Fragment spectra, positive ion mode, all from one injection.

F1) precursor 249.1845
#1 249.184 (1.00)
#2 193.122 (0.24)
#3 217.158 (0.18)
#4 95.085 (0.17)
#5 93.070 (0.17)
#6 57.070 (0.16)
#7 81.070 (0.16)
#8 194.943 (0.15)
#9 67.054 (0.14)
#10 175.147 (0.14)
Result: Ion formula C16H25O2+; adduct and structure open. Estimated probability 1.00. It comes off at 431 s.
Peak formulas, by exact mass: 57.070 C4H9+; 67.054 C5H7+; 81.070 C6H9+; 93.070 C7H9+; 95.085 C7H11+; 175.147 C13H19+ (C3H6O2 lost); 193.122 C12H17O2+ (C4H8 lost); 217.158 C15H21O+ (CH4O lost); 249.184 C16H25O2+ precursor

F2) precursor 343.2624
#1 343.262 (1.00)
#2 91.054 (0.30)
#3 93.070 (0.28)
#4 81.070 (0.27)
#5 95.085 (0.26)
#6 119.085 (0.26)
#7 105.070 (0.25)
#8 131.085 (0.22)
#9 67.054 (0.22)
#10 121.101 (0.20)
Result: Ion formula C23H35O2+; adduct and structure open. Likely class: Fatty Acyls. Estimated probability 1.00. It comes off at 430 s.
Peak formulas, by exact mass: 67.054 C5H7+; 81.070 C6H9+; 91.054 C7H7+; 93.070 C7H9+; 95.085 C7H11+; 105.070 C8H9+; 119.085 C9H11+; 121.101 C9H13+; 131.085 C10H11+; 343.262 C23H35O2+ precursor

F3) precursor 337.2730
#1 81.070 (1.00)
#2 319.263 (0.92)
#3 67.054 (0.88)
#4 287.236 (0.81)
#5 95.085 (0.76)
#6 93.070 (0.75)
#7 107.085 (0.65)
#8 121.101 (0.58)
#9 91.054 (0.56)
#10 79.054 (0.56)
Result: Ion formula C21H37O3+; adduct and structure open. Estimated probability 0.98. It comes off at 432 s.
Peak formulas, by exact mass: 67.054 C5H7+; 79.054 C6H7+; 81.070 C6H9+; 91.054 C7H7+; 93.070 C7H9+; 95.085 C7H11+; 107.085 C8H11+; 121.101 C9H13+; 287.236 C20H31O+ (CH6O2 lost); 319.263 C21H35O2+ (H2O lost)

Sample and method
Species: Mus musculus
Acquired on: Q Exactive
Study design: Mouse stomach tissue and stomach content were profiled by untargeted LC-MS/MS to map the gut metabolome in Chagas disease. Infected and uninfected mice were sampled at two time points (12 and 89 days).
Health: uninfected
Stomach position: middle
Method: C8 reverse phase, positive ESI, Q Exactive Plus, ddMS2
Time: 12 days
Material: stomach tissue
Dataset: Mice GIMap Stomach Positive
